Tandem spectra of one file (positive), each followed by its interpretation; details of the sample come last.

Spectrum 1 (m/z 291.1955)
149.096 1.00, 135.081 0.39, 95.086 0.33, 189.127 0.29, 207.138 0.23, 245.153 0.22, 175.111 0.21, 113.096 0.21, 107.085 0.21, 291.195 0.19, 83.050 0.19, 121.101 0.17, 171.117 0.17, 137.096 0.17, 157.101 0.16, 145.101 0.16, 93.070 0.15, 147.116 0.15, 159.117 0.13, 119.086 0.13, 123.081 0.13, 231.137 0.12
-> The ion is C18H27O3+. Elutes at 7.0 min.
Assigned peaks: m/z 291.195 precursor; m/z 207.138 C13H19O2+ loss of C5H8O; m/z 175.111 C12H15O+; m/z 171.117 C13H15+; m/z 159.117 C12H15+; m/z 157.101 C12H13+; m/z 149.096 C10H13O+; m/z 147.116 C11H15+; m/z 145.101 C11H13+; m/z 137.096 C9H13O+; m/z 135.081 C9H11O+; m/z 123.081 C8H11O+; m/z 121.101 C9H13+; m/z 119.086 C9H11+; m/z 113.096 C7H13O+; m/z 107.085 C8H11+; m/z 95.086 C7H11+; m/z 93.070 C7H9+; m/z 83.050 C5H7O+

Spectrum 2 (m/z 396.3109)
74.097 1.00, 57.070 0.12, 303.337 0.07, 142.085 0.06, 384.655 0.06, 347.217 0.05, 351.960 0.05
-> The ion is C23H42NO4+. Elutes at 9.1 min.
Assigned peaks: m/z 74.097 C4H12N+; m/z 57.070 C4H9+

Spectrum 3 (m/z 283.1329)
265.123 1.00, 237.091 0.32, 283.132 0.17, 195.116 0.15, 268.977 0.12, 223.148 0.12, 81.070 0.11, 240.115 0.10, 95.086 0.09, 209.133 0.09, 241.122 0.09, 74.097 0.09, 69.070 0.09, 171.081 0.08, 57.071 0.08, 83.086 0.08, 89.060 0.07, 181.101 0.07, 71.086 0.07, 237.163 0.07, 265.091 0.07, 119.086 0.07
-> The ion is C18H19O3+. Elutes at 9.6 min.
Assigned peaks: m/z 283.132 precursor; m/z 265.123 C18H17O2+ loss of H2O; m/z 237.091 C16H13O2+ loss of C2H6O; m/z 209.133 C16H17+ loss of C2H2O3; m/z 181.101 C14H13+; m/z 171.081 C12H11O+; m/z 119.086 C9H11+; m/z 95.086 C7H11+; m/z 83.086 C6H11+; m/z 81.070 C6H9+; m/z 71.086 C5H11+; m/z 69.070 C5H9+; m/z 57.071 C4H9+

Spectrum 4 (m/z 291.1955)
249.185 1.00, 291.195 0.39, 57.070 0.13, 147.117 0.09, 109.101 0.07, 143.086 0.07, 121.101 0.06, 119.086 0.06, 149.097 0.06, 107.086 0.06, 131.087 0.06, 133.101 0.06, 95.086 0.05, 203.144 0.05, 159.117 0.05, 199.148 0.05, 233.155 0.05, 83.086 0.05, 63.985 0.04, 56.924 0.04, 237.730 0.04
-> The ion is C18H27O3+. Elutes at 9.8 min.
Assigned peaks: m/z 291.195 precursor; m/z 249.185 C16H25O2+ loss of C2H2O; m/z 233.155 C15H21O2+ loss of C3H6O; m/z 203.144 C14H19O+ loss of C4H8O2; m/z 199.148 C15H19+ loss of C3H8O3; m/z 159.117 C12H15+; m/z 149.097 C10H13O+; m/z 147.117 C11H15+; m/z 143.086 C11H11+; m/z 133.101 C10H13+; m/z 131.087 C10H11+; m/z 121.101 C9H13+; m/z 119.086 C9H11+; m/z 109.101 C8H13+; m/z 107.086 C8H11+; m/z 95.086 C7H11+; m/z 83.086 C6H11+; m/z 57.070 C4H9+

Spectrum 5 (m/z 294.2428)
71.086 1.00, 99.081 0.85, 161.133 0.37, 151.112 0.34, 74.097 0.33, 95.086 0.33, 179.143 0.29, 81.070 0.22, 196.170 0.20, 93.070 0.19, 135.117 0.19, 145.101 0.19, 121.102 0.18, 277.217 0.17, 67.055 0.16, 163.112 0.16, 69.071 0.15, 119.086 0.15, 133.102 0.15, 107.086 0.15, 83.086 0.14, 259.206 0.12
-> The ion is C18H32NO2+. Elutes at 9.6 min.
Assigned peaks: m/z 277.217 C18H29O2+ loss of NH3; m/z 259.206 C18H27O+ loss of H2O + NH3; m/z 196.170 C12H22NO+ loss of C6H10O; m/z 179.143 C12H19O+; m/z 163.112 C11H15O+; m/z 161.133 C12H17+; m/z 151.112 C10H15O+; m/z 145.101 C11H13+; m/z 135.117 C10H15+; m/z 133.102 C10H13+; m/z 121.102 C9H13+; m/z 119.086 C9H11+; m/z 107.086 C8H11+; m/z 99.081 C6H11O+; m/z 95.086 C7H11+; m/z 93.070 C7H9+; m/z 83.086 C6H11+; m/z 81.070 C6H9+; m/z 74.097 C4H12N+; m/z 71.086 C5H11+; m/z 69.071 C5H9+; m/z 67.055 C5H7+

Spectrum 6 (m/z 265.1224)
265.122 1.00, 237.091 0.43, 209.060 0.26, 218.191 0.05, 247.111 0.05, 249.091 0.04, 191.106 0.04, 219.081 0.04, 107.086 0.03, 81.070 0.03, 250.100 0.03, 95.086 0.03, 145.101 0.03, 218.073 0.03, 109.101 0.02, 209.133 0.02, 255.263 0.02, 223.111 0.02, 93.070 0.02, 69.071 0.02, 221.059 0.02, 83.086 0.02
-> The ion is C18H17O2+. Elutes at 9.5 min.
Assigned peaks: m/z 265.122 precursor; m/z 249.091 C17H13O2+ loss of CH4; m/z 237.091 C16H13O2+ loss of C2H4; m/z 223.111 C16H15O+ loss of C2H2O; m/z 219.081 C16H11O+ loss of C2H6O; m/z 209.133 C16H17+ loss of C2O2; m/z 209.060 C14H9O2+ loss of C4H8; m/z 145.101 C11H13+; m/z 107.086 C8H11+; m/z 95.086 C7H11+; m/z 93.070 C7H9+; m/z 81.070 C6H9+

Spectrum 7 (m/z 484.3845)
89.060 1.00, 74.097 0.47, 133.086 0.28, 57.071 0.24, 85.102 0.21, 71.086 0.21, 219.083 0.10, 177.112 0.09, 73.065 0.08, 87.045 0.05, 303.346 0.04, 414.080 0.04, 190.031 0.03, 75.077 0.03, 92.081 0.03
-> The ion is C24H54NO8+. Class: Organooxygen compounds. Elutes at 9.9 min.
Assigned peaks: m/z 177.112 C8H17O4+; m/z 133.086 C6H13O3+; m/z 89.060 C4H9O2+; m/z 87.045 C4H7O2+; m/z 85.102 C6H13+; m/z 73.065 C4H9O+; m/z 71.086 C5H11+; m/z 57.071 C4H9+

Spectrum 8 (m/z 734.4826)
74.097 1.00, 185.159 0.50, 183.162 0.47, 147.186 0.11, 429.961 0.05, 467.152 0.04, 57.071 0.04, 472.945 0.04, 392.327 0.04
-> Unknown. Elutes at 9.0 min.

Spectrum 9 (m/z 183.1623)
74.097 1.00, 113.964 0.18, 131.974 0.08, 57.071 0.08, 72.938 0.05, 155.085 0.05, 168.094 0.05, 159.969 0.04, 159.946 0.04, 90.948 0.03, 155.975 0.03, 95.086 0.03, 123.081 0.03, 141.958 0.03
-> Not annotated. Elutes at 6.7 min.

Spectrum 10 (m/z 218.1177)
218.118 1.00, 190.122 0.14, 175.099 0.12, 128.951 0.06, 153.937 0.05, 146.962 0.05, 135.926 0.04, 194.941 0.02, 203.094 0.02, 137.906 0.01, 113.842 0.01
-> The ion is C13H16NO2+. Elutes at 8.8 min.
Assigned peaks: m/z 218.118 precursor; m/z 203.094 C12H13NO2+•; m/z 190.122 C12H16NO+ loss of CO; m/z 175.099 C11H13NO+•
Candidates for C13H15NO2 [M+H]+, with the chance of each: 7-methoxy-1,2,4-trimethylindole-3-carbaldehyde, COc1ccc(C)c2c(C=O)c(C)n(C)c12: 6%; 5-methoxy-1,2,7-trimethylindole-3-carbaldehyde, COc1cc(C)c2c(c1)c(C=O)c(C)n2C: 4%; none of these: 90%

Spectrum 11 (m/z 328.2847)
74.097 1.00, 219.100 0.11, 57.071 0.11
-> The ion is C19H38NO3+. Elutes at 8.6 min.
Assigned peaks: m/z 74.097 C4H12N+; m/z 57.071 C4H9+

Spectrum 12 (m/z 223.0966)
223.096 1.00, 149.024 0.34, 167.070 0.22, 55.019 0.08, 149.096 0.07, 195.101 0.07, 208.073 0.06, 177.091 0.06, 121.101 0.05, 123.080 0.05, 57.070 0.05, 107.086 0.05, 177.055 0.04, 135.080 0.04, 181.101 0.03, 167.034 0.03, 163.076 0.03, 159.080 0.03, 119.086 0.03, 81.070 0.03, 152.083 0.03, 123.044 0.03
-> Ion C12H15O4+, likely [M+H]+ of C12H14O4; structure open. Elutes at 8.2 min.
Assigned peaks: m/z 223.096 precursor; m/z 208.073 C11H12O4+•; m/z 177.091 C11H13O2+ loss of CH2O2; m/z 177.055 C10H9O3+ loss of C2H6O; m/z 167.070 C9H11O3+ loss of C3H4O; m/z 167.034 C8H7O4+ loss of C4H8; m/z 163.076 C10H11O2+ loss of C2H4O2; m/z 149.096 C10H13O+ loss of C2H2O3; m/z 149.024 C8H5O3+ loss of C4H10O; m/z 135.080 C9H11O+ loss of C3H4O3; m/z 123.080 C8H11O+; m/z 123.044 C7H7O2+; m/z 121.101 C9H13+; m/z 119.086 C9H11+; m/z 107.086 C8H11+; m/z 81.070 C6H9+; m/z 57.070 C4H9+; m/z 55.019 C3H3O+

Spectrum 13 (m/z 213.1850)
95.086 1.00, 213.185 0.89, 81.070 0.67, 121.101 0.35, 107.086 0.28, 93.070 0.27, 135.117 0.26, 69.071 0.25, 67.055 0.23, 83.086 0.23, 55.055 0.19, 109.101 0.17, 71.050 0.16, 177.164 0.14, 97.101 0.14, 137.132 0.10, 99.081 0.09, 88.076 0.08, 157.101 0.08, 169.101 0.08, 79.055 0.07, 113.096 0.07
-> Ion C13H25O2+, likely [M+H]+ of C13H24O2; structure open. Elutes at 9.0 min.
Assigned peaks: m/z 213.185 precursor; m/z 177.164 C13H21+ loss of 2 H2O; m/z 137.132 C10H17+ loss of C3H8O2; m/z 135.117 C10H15+ loss of C3H10O2; m/z 113.096 C7H13O+; m/z 109.101 C8H13+; m/z 107.086 C8H11+; m/z 99.081 C6H11O+; m/z 97.101 C7H13+; m/z 95.086 C7H11+; m/z 93.070 C7H9+; m/z 83.086 C6H11+; m/z 81.070 C6H9+; m/z 79.055 C6H7+; m/z 71.050 C4H7O+; m/z 69.071 C5H9+; m/z 67.055 C5H7+; m/z 55.055 C4H7+

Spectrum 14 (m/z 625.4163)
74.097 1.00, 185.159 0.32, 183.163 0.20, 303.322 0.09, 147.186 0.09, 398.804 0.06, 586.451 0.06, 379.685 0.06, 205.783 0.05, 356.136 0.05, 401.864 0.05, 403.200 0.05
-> Not annotated. Elutes at 9.0 min.

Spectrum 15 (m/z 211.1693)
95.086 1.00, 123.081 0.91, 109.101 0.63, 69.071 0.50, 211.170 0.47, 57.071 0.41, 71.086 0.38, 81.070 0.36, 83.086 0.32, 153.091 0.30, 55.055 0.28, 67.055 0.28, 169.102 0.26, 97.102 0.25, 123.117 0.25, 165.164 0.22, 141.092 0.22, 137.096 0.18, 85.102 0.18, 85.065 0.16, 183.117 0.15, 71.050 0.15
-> The ion is C13H23O2+. Elutes at 9.7 min.
Assigned peaks: m/z 211.170 precursor; m/z 165.164 C12H21+ loss of CH2O2; m/z 153.091 C9H13O2+ loss of C4H10; m/z 141.092 C8H13O2+ loss of C5H10; m/z 137.096 C9H13O+ loss of C4H10O; m/z 123.117 C9H15+ loss of C4H8O2; m/z 123.081 C8H11O+ loss of C5H12O; m/z 109.101 C8H13+; m/z 97.102 C7H13+; m/z 95.086 C7H11+; m/z 85.102 C6H13+; m/z 85.065 C5H9O+; m/z 83.086 C6H11+; m/z 81.070 C6H9+; m/z 71.086 C5H11+; m/z 71.050 C4H7O+; m/z 69.071 C5H9+; m/z 67.055 C5H7+; m/z 57.071 C4H9+; m/z 55.055 C4H7+

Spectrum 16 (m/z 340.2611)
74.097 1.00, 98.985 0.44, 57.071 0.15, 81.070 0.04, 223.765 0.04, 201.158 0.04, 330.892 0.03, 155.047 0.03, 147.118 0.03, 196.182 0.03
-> No confident match or formula. Elutes at 9.8 min.

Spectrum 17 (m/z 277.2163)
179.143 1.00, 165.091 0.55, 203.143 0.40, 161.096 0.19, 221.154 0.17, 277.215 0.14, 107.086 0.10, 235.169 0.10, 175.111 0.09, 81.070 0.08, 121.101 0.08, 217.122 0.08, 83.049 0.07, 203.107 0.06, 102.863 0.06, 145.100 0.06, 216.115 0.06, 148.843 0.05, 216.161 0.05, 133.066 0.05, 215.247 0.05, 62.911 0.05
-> The ion is C18H29O2+. Elutes at 8.4 min.
Assigned peaks: m/z 277.215 precursor; m/z 235.169 C15H23O2+ loss of C3H6; m/z 221.154 C14H21O2+ loss of C4H8; m/z 203.143 C14H19O+ loss of C4H10O; m/z 179.143 C12H19O+ loss of C6H10O; m/z 165.091 C10H13O2+; m/z 161.096 C11H13O+; m/z 133.066 C9H9O+; m/z 121.101 C9H13+; m/z 107.086 C8H11+; m/z 83.049 C5H7O+; m/z 81.070 C6H9+

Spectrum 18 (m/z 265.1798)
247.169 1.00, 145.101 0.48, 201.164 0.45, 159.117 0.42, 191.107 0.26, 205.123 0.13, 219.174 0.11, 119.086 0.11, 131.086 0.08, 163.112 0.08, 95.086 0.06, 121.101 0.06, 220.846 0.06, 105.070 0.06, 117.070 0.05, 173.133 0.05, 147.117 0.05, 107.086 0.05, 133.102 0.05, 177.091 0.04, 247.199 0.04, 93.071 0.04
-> Level 3: related to the [M+H]+ ion of parthenolide, C=C1C(=O)OC2C1CCC(C)=CCCC1(C)OC21, with +CH4 (+16.0313 Da). Ion C16H25O3+, neutral C16H24O3. Treat the relationship as a lead only. Elutes at 8.9 min.
Assigned peaks: m/z 247.169 C16H23O2+ loss of H2O; m/z 205.123 C13H17O2+ loss of C3H8O; m/z 201.164 C15H21+ loss of CH2O2 + H2O; m/z 191.107 C12H15O2+ loss of C4H10O; m/z 173.133 C13H17+ loss of C3H8O3; m/z 163.112 C11H15O+; m/z 159.117 C12H15+; m/z 147.117 C11H15+; m/z 145.101 C11H13+; m/z 133.102 C10H13+; m/z 131.086 C10H11+; m/z 121.101 C9H13+; m/z 119.086 C9H11+; m/z 117.070 C9H9+; m/z 107.086 C8H11+; m/z 105.070 C8H9+; m/z 95.086 C7H11+; m/z 93.071 C7H9+

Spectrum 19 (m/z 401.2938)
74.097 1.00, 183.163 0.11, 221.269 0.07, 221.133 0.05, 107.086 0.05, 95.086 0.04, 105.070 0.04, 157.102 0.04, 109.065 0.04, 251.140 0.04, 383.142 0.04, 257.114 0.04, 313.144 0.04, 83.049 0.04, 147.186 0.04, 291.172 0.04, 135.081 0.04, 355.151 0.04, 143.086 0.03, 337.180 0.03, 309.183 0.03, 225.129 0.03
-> No confident match or formula. Elutes at 6.4 min.

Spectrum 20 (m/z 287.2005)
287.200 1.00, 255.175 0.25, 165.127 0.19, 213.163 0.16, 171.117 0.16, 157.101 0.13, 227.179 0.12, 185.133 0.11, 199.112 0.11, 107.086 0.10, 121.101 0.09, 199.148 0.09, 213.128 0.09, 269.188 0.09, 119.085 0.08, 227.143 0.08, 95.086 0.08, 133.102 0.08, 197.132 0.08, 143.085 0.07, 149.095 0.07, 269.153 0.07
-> The ion is C19H27O2+. Elutes at 9.3 min.
Assigned peaks: m/z 287.200 precursor; m/z 255.175 C18H23O+ loss of CH4O; m/z 227.143 C16H19O+ loss of C3H8O; m/z 213.128 C15H17O+ loss of C4H10O; m/z 199.148 C15H19+ loss of C4H8O2; m/z 199.112 C14H15O+ loss of C5H12O; m/z 185.133 C14H17+; m/z 171.117 C13H15+; m/z 165.127 C11H17O+; m/z 157.101 C12H13+; m/z 143.085 C11H11+; m/z 133.102 C10H13+; m/z 121.101 C9H13+; m/z 119.085 C9H11+; m/z 107.086 C8H11+; m/z 95.086 C7H11+

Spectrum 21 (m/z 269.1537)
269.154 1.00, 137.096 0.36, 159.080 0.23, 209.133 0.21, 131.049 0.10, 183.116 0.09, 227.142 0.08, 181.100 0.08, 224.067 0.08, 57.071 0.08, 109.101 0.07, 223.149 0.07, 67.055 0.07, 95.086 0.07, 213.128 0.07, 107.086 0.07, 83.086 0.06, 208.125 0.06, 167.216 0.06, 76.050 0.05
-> The ion is C18H21O2+. Elutes at 9.1 min.
Assigned peaks: m/z 269.154 precursor; m/z 223.149 C17H19+ loss of CH2O2; m/z 213.128 C15H17O+ loss of C3H4O; m/z 209.133 C16H17+ loss of C2H4O2; m/z 208.125 C16H16+•; m/z 159.080 C11H11O+; m/z 137.096 C9H13O+; m/z 131.049 C9H7O+; m/z 109.101 C8H13+; m/z 107.086 C8H11+; m/z 95.086 C7H11+; m/z 83.086 C6H11+; m/z 67.055 C5H7+; m/z 57.071 C4H9+

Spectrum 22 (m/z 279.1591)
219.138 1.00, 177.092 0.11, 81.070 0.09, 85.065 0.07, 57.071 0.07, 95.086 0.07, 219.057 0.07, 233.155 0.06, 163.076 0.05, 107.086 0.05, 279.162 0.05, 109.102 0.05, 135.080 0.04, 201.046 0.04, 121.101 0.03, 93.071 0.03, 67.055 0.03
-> The ion is C16H23O4+. Elutes at 9.3 min.
Assigned peaks: m/z 279.162 precursor; m/z 233.155 C15H21O2+ loss of CH2O2; m/z 219.138 C14H19O2+ loss of C2H4O2; m/z 177.092 C11H13O2+; m/z 163.076 C10H11O2+; m/z 135.080 C9H11O+; m/z 109.102 C8H13+; m/z 107.086 C8H11+; m/z 95.086 C7H11+; m/z 85.065 C5H9O+; m/z 81.070 C6H9+; m/z 57.071 C4H9+

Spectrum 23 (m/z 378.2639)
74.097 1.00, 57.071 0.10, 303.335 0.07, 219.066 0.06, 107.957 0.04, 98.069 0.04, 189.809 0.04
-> The ion is C22H36NO4+. Elutes at 8.3 min.
Assigned peaks: m/z 74.097 C4H12N+; m/z 57.071 C4H9+
Candidates for C22H35NO4 [M+H]+, with the chance of each: p-nitrophenyl palmitate, CCCCCCCCCCCCCCCC(=O)Oc1ccc([N+](=O)[O-])cc1: 8%; pentadecyl 4-nitrobenzoate, CCCCCCCCCCCCCCCOC(=O)c1ccc([N+](=O)[O-])cc1: 3%; none of these: 89%

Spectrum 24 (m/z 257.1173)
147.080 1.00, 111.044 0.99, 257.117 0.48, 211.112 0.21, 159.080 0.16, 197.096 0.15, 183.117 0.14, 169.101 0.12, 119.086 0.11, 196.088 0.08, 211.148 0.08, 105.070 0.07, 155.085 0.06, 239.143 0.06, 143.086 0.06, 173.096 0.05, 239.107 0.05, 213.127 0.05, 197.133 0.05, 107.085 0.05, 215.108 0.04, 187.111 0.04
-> The ion is C16H17O3+. Elutes at 7.8 min.
Assigned peaks: m/z 257.117 precursor; m/z 239.107 C16H15O2+ loss of H2O; m/z 211.112 C15H15O+ loss of CH2O2; m/z 197.096 C14H13O+ loss of C2H4O2; m/z 183.117 C14H15+ loss of C2H2O3; m/z 173.096 C12H13O+ loss of C4H4O2; m/z 169.101 C13H13+ loss of C3H4O3; m/z 159.080 C11H11O+ loss of C5H6O2; m/z 147.080 C10H11O+; m/z 143.086 C11H11+; m/z 119.086 C9H11+; m/z 111.044 C6H7O2+; m/z 107.085 C8H11+; m/z 105.070 C8H9+

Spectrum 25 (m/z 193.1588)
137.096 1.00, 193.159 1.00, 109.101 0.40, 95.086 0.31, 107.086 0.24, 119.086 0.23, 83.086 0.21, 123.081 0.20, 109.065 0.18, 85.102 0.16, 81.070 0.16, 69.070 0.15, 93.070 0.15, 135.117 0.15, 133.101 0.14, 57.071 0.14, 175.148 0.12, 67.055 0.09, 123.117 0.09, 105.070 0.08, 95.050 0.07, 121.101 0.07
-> Level 3: related to the [M+H-H2O]+ ion of 2,4,7,9-Tetramethyl-5-decyne-4,7-diol, CC(C)CC(C)(O)C#CC(C)(O)CC(C)C, with -CH4 (-16.0313 Da). That gives C13H21O+. The link is tentative. Elutes at 9.8 min.
Assigned peaks: m/z 193.159 precursor; m/z 175.148 C13H19+ loss of H2O; m/z 137.096 C9H13O+ loss of C4H8; m/z 135.117 C10H15+ loss of C3H6O; m/z 133.101 C10H13+ loss of C3H8O; m/z 123.117 C9H15+ loss of C4H6O; m/z 123.081 C8H11O+ loss of C5H10; m/z 121.101 C9H13+ loss of C4H8O; m/z 119.086 C9H11+ loss of C4H10O; m/z 109.101 C8H13+ loss of C5H8O; m/z 109.065 C7H9O+ loss of C6H12; m/z 107.086 C8H11+ loss of C5H10O; m/z 105.070 C8H9+ loss of C5H12O; m/z 95.086 C7H11+ loss of C6H10O; m/z 95.050 C6H7O+ loss of C7H14; m/z 93.070 C7H9+; m/z 85.102 C6H13+; m/z 83.086 C6H11+; m/z 81.070 C6H9+; m/z 69.070 C5H9+; m/z 67.055 C5H7+; m/z 57.071 C4H9+

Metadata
Source given for the study: environmental samples
MS platform: Q Exactive HF
Study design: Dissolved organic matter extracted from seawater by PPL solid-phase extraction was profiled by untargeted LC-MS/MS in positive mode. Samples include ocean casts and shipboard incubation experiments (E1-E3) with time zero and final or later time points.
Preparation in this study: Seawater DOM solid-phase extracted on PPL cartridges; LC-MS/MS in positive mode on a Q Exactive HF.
Sample: material: seawater dissolved organic matter; extract: PPL solid-phase extraction; method: LC-MS/MS positive mode, Q Exactive HF; setting: ocean cast 67
Data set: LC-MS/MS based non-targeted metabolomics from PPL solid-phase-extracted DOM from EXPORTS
